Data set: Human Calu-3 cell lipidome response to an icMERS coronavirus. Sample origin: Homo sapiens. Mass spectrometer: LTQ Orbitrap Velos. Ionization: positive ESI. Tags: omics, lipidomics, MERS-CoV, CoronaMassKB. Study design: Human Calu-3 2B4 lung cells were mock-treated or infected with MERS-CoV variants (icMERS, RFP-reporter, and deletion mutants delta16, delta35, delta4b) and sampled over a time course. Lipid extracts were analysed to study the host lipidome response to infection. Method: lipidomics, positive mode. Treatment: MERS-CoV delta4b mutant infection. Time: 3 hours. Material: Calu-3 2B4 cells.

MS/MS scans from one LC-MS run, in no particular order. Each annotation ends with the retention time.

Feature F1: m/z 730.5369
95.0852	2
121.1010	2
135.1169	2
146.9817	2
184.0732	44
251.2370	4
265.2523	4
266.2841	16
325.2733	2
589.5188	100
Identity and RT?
Ion formula C40H77NO8P+; adduct and structure open. Likely class: Glycerophospholipids. Confidence 0.99. It comes off at 55.2 min.
Annotated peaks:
  589.5188 C38H69O4+
  266.2841 C18H36N+
  265.2523 C18H33O+
  251.2370 C17H31O+
  184.0732 C5H15NO4P+

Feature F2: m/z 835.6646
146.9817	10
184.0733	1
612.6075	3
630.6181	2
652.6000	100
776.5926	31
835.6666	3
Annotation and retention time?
Lipid SM 42:2;O2 (C47H93N2O6P, [M+Na]+); chains and positions are not fixed. Confidence 0.95. It comes off at 61.4 min.
Annotated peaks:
  835.6666 precursor
  776.5926 C44H84NNaO6P+
  146.9817 C2H5NaO4P+

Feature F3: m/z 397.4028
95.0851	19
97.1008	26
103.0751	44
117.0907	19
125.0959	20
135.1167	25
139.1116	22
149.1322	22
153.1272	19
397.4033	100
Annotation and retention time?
Likely formula C26H52O2 ([M+H]+, ion C26H53O2+). Likely class: Fatty Acyls. Confidence 0.85. It comes off at 61.3 min.
Annotated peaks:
  397.4033 precursor
  153.1272 C10H17O+
  149.1322 C11H17+
  139.1116 C9H15O+
  135.1167 C10H15+
  125.0959 C8H13O+
  117.0907 C6H13O2+
  103.0751 C5H11O2+
  97.1008 C7H13+
  95.0851 C7H11+
Chance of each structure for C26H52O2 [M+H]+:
  Methyl pentacosanoate, CCCCCCCCCCCCCCCCCCCCCCCCC(=O)OC (11%)
  Ethyl tetracosanoate, CCCCCCCCCCCCCCCCCCCCCCCC(=O)OCC (4%)
  octyl octadecanoate, CCCCCCCCCCCCCCCCCC(=O)OCCCCCCCC (3%)
  none of these (82%)

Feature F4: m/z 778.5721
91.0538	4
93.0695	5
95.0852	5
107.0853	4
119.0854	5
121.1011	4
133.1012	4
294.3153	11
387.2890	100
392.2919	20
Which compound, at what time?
Ion formula C45H81NO7P+; adduct and structure open. Likely class: Glycerophospholipids. Confidence 1.00. It comes off at 58.7 min.
Annotated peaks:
  392.2919 C20H43NO4P+
  387.2890 C25H39O3+
  294.3153 C20H40N+
  133.1012 C10H13+
  121.1011 C9H13+
  119.0854 C9H11+
  95.0852 C7H11+
  93.0695 C7H9+
  91.0538 C7H7+

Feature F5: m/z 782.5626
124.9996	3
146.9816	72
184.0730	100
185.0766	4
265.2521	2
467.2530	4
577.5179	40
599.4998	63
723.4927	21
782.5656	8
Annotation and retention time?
Ion formula C42H82NNaO8P+; adduct and structure open. Likely class: Glycerophospholipids. Confidence 0.97. It comes off at 56.6 min.
Annotated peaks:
  782.5656 precursor
  723.4927 C39H73NaO8P+
  146.9816 C2H5NaO4P+

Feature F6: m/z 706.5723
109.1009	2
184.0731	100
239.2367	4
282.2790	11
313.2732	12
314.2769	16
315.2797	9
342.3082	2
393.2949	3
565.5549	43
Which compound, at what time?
Ion formula C39H81NO7P+; adduct and structure open. Likely class: Glycerophospholipids. Confidence 1.00. It comes off at 60.9 min.
Annotated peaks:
  565.5549 C37H73O3+
  313.2732 C19H37O3+
  282.2790 C18H36NO+
  239.2367 C16H31O+
  184.0731 C5H15NO4P+

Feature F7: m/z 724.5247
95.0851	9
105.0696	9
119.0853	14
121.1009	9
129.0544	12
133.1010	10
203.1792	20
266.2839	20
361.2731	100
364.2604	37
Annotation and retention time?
Ion formula C41H75NO7P+; adduct and structure open. Likely class: Glycerophospholipids. Confidence 1.00. It comes off at 56.1 min.
Annotated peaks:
  364.2604 C18H39NO4P+
  361.2731 C23H37O3+
  266.2839 C18H36N+
  203.1792 C15H23+
  133.1010 C10H13+
  129.0544 C6H9O3+
  121.1009 C9H13+
  119.0853 C9H11+
  105.0696 C8H9+
  95.0851 C7H11+

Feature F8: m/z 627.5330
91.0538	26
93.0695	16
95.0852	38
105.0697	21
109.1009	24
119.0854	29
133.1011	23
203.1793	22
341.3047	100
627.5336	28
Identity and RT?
Likely formula C41H72O5 ([M+H-H2O]+, ion C41H71O4+). Likely class: Glycerolipids. Confidence 0.95. It comes off at 56.8 min.
Annotated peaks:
  627.5336 precursor
  341.3047 C21H41O3+
  203.1793 C15H23+
  133.1011 C10H13+
  119.0854 C9H11+
  109.1009 C8H13+
  105.0697 C8H9+
  95.0852 C7H11+
  93.0695 C7H9+
  91.0538 C7H7+

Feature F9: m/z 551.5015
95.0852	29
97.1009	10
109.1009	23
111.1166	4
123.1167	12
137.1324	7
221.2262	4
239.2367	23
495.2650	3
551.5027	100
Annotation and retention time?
Ion formula C35H67O4+; adduct and structure open. Likely class: Glycerolipids. Confidence 1.00. It comes off at 61.0 min.
Annotated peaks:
  551.5027 precursor
  239.2367 C16H31O+
  221.2262 C16H29+
  137.1324 C10H17+
  123.1167 C9H15+
  111.1166 C8H15+
  109.1009 C8H13+
  97.1009 C7H13+
  95.0852 C7H11+

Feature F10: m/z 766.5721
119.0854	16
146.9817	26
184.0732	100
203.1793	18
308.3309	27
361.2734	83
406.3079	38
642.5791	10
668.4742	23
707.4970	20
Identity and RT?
Ion formula C44H81NO7P+; adduct and structure open. Likely class: Glycerophospholipids. Confidence 1.00. It comes off at 60.2 min.
Annotated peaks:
  707.4970 C41H72O7P+
  668.4742 C38H69O7P+•
  642.5791 C42H76NO3+
  406.3079 C21H45NO4P+
  361.2734 C23H37O3+
  308.3309 C21H42N+
  203.1793 C15H23+
  184.0732 C5H15NO4P+
  119.0854 C9H11+

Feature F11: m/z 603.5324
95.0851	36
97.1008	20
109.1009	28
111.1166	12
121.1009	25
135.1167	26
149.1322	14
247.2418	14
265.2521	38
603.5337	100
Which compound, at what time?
Likely formula C39H72O5 ([M+H-H2O]+, ion C39H71O4+). Likely class: Glycerolipids. Confidence 0.96. It comes off at 56.5 min.
Annotated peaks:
  603.5337 precursor
  265.2521 C18H33O+
  247.2418 C18H31+
  149.1322 C11H17+
  135.1167 C10H15+
  121.1009 C9H13+
  111.1166 C8H15+
  109.1009 C8H13+
  97.1008 C7H13+
  95.0851 C7H11+

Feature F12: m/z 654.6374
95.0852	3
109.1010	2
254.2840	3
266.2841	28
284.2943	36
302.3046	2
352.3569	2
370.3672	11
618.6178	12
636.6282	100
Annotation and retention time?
Likely formula C41H83NO4 ([M+H]+, ion C41H84NO4+). Likely class: Sphingolipids. Confidence 1.00. It comes off at 62.6 min.
Annotated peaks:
  636.6282 C41H82NO3+
  618.6178 C41H80NO2+
  370.3672 C23H48NO2+
  284.2943 C18H38NO+
  266.2841 C18H36N+

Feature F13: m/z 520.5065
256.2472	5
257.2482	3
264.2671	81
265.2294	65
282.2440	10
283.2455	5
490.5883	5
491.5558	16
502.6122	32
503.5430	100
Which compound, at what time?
Level 3: Cer 18:1;O2/16:0 | C34H67NO3 | [M+H-H2O]+. It comes off at 56.0 min.
Annotated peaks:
  264.2671 C18H34N+

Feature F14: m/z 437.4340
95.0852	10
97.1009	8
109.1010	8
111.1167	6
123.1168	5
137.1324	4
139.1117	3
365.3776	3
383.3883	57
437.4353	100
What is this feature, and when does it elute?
The ion is best explained as C29H57O2+. It comes off at 59.8 min.
Annotated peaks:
  437.4353 precursor
  383.3883 C25H51O2+
  365.3776 C25H49O+
  139.1117 C9H15O+
  137.1324 C10H17+
  123.1168 C9H15+
  111.1167 C8H15+
  109.1010 C8H13+
  97.1009 C7H13+
  95.0852 C7H11+

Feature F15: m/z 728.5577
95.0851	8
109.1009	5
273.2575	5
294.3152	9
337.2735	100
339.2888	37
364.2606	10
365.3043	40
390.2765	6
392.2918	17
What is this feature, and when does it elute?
Likely formula C41H78NO7P ([M+H]+, ion C41H79NO7P+). Likely class: Glycerophospholipids. Confidence 1.00. It comes off at 59.0 min.
Annotated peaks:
  392.2918 C20H43NO4P+
  390.2765 C20H41NO4P+
  365.3043 C23H41O3+
  364.2606 C18H39NO4P+
  339.2888 C21H39O3+
  337.2735 C21H37O3+
  294.3152 C20H40N+
  273.2575 C20H33+
  109.1009 C8H13+
  95.0851 C7H11+

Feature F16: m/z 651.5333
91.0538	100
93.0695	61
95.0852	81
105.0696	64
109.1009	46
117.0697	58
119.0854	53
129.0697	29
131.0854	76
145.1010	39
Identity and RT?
Likely formula C43H72O5 ([M+H-H2O]+, ion C43H71O4+). Likely class: Glycerolipids. Confidence 0.94. It comes off at 56.3 min.
Annotated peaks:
  145.1010 C11H13+
  131.0854 C10H11+
  129.0697 C10H9+
  119.0854 C9H11+
  117.0697 C9H9+
  109.1009 C8H13+
  105.0696 C8H9+
  95.0852 C7H11+
  93.0695 C7H9+
  91.0538 C7H7+

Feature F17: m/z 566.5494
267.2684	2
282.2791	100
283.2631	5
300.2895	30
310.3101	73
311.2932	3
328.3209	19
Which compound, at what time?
Likely formula C36H71NO3 ([M+H]+, ion C36H72NO3+). Likely class: Fatty Acyls. Confidence 0.99. It comes off at 61.8 min.
Annotated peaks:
  328.3209 C20H42NO2+
  310.3101 C20H40NO+
  300.2895 C18H38NO2+
  283.2631 C18H35O2+
  282.2791 C18H36NO+
Chance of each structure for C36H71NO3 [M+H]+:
  N-hexadecanoyl-N-(2-hydroxyethyl)octadecanamide, CCCCCCCCCCCCCCCCCC(=O)N(CCO)C(=O)CCCCCCCCCCCCCCC (6%)
  CCCCCCCCCCCCCCCCCC(=O)NCCOC(=O)CCCCCCCCCCCCCCC (in silico) (3%)
  CCCCCCCCCCCCCCCCCC(=O)OCCNC(=O)CCCCCCCCCCCCCCC (in silico) (3%)
  none of these (88%)

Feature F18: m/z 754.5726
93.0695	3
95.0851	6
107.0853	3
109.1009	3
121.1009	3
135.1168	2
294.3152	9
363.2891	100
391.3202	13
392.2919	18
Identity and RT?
Ion formula C43H81NO7P+; adduct and structure open. Likely class: Glycerophospholipids. Confidence 1.00. It comes off at 59.6 min.
Annotated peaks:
  392.2919 C20H43NO4P+
  391.3202 C25H43O3+
  363.2891 C23H39O3+
  294.3152 C20H40N+
  95.0851 C7H11+

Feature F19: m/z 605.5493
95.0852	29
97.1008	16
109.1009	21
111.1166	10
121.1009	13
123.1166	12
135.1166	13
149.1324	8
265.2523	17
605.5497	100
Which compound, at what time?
Likely formula C39H74O5 ([M+H-H2O]+, ion C39H73O4+). Likely class: Glycerolipids. Confidence 0.95. It comes off at 54.2 min.
Annotated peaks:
  605.5497 precursor
  265.2523 C18H33O+
  149.1324 C11H17+
  135.1166 C10H15+
  123.1166 C9H15+
  121.1009 C9H13+
  111.1166 C8H15+
  109.1009 C8H13+
  97.1008 C7H13+
  95.0852 C7H11+

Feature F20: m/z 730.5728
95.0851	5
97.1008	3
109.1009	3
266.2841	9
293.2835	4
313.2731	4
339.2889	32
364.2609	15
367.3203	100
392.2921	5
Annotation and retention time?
Ion formula C41H81NO7P+; adduct and structure open. Likely class: Glycerophospholipids. Confidence 0.99. It comes off at 60.5 min.
Annotated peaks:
  392.2921 C20H43NO4P+
  367.3203 C23H43O3+
  364.2609 C18H39NO4P+
  339.2889 C21H39O3+
  313.2731 C19H37O3+
  266.2841 C18H36N+
  95.0851 C7H11+

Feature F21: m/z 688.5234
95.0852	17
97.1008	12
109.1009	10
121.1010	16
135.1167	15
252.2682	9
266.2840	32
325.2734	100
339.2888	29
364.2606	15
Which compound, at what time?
Likely formula C38H74NO7P ([M+H]+, ion C38H75NO7P+). Likely class: Glycerophospholipids. Confidence 0.98. It comes off at 56.6 min.
Annotated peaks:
  364.2606 C18H39NO4P+
  339.2888 C21H39O3+
  325.2734 C20H37O3+
  266.2840 C18H36N+
  252.2682 C17H34N+
  135.1167 C10H15+
  121.1010 C9H13+
  109.1009 C8H13+
  97.1008 C7H13+
  95.0852 C7H11+

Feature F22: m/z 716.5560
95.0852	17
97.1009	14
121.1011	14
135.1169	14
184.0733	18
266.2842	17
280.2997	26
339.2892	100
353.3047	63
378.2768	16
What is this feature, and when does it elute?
Likely formula C40H78NO7P ([M+H]+, ion C40H79NO7P+). Likely class: Glycerophospholipids. Confidence 0.98. It comes off at 59.2 min.
Annotated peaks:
  378.2768 C19H41NO4P+
  353.3047 C22H41O3+
  339.2892 C21H39O3+
  280.2997 C19H38N+
  266.2842 C18H36N+
  184.0733 C5H15NO4P+
  135.1169 C10H15+
  121.1011 C9H13+
  97.1009 C7H13+
  95.0852 C7H11+

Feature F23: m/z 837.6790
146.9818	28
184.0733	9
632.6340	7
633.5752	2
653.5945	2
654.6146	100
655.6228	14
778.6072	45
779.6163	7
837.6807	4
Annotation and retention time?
Likely formula C47H95N2O6P ([M+Na]+, ion C47H95N2NaO6P+). Likely class: Sphingolipids. Confidence 0.99. It comes off at 62.3 min.
Annotated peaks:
  837.6807 precursor
  778.6072 C44H86NNaO6P+
  632.6340 C42H82NO2+
  146.9818 C2H5NaO4P+

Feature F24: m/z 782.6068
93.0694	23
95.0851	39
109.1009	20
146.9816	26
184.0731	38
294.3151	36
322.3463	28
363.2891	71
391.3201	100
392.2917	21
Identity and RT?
Ion formula C45H85NO7P+; adduct and structure open. Likely class: Glycerophospholipids. Confidence 0.97. It comes off at 62.3 min.
Annotated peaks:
  392.2917 C20H43NO4P+
  391.3201 C25H43O3+
  363.2891 C23H39O3+
  322.3463 C22H44N+
  294.3151 C20H40N+
  184.0731 C5H15NO4P+
  109.1009 C8H13+
  95.0851 C7H11+
  93.0694 C7H9+

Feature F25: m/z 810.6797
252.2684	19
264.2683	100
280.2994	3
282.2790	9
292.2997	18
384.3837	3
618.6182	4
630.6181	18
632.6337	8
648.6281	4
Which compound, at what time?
hexosylceramide; HexCer 18:1;O2/24:1; C48H91NO8; [M+H]+. Double-bond positions are not determined. It comes off at 62.8 min.
Annotated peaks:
  632.6337 C42H82NO2+
  630.6181 C42H80NO2+
  618.6182 C41H80NO2+
  292.2997 C20H38N+
  282.2790 C18H36NO+
  264.2683 C18H34N+
  252.2684 C17H34N+

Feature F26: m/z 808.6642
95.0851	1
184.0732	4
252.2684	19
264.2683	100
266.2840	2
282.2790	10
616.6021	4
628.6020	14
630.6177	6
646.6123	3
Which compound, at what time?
hexosylceramide; HexCer 18:1;O2/24:2; C48H89NO8; [M+H]+. It comes off at 60.5 min.
Annotated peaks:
  630.6177 C42H80NO2+
  628.6020 C42H78NO2+
  616.6021 C41H78NO2+
  282.2790 C18H36NO+
  264.2683 C18H34N+
  252.2684 C17H34N+

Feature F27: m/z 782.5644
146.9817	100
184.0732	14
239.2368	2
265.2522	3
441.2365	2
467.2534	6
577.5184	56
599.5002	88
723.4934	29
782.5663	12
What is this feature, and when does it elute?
Lipid PC 34:1 (C42H82NO8P, [M+Na]+); chains and positions are not fixed. Confidence 0.97. It comes off at 55.6 min.
Annotated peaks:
  782.5663 precursor
  723.4934 C39H73NaO8P+
  467.2534 C23H41NaO6P+
  146.9817 C2H5NaO4P+

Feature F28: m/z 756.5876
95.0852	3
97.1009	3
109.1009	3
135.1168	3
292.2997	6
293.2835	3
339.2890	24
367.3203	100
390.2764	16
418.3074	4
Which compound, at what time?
Ion formula C43H83NO7P+; adduct and structure open. Likely class: Glycerophospholipids. Confidence 0.99. It comes off at 60.7 min.
Annotated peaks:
  418.3074 C22H45NO4P+
  390.2764 C20H41NO4P+
  367.3203 C23H43O3+
  339.2890 C21H39O3+
  292.2997 C20H38N+

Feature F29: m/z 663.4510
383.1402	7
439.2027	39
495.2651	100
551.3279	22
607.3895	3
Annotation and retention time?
[M+H]+, C42H63O4P, CC(C)(C)c1ccc(OP(=O)(Oc2ccc(C(C)(C)C)cc2C(C)(C)C)Oc2ccc(C(C)(C)C)cc2C(C)(C)C)c(C(C)(C)C)c1, Tris(2,4-di-tert-butylphenyl)phosphate [level 2] Isomers are not excluded. Class: Organic acids and derivatives > Organic phosphoric acids and derivatives. It comes off at 60.9 min.
Annotated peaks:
  607.3895 C38H56O4P+
  551.3279 C34H48O4P+
  495.2651 C30H40O4P+
  439.2027 C26H32O4P+
  383.1402 C22H24O4P+

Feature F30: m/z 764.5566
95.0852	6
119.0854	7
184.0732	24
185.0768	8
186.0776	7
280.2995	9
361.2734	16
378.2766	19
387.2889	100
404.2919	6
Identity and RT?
Ion formula C44H79NO7P+; adduct and structure open. Likely class: Glycerophospholipids. Confidence 1.00. It comes off at 57.2 min.
Annotated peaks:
  404.2919 C21H43NO4P+
  387.2889 C25H39O3+
  378.2766 C19H41NO4P+
  361.2734 C23H37O3+
  280.2995 C19H38N+
  184.0732 C5H15NO4P+
  119.0854 C9H11+
  95.0852 C7H11+

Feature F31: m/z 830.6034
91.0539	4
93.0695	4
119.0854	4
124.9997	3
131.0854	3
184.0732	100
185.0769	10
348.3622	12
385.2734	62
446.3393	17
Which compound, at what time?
Ion formula C49H85NO7P+; adduct and structure open. Likely class: Glycerophospholipids. Confidence 0.99. It comes off at 60.8 min.
Annotated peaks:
  385.2734 C25H37O3+
  348.3622 C24H46N+
  184.0732 C5H15NO4P+
  119.0854 C9H11+
  93.0695 C7H9+
  91.0539 C7H7+
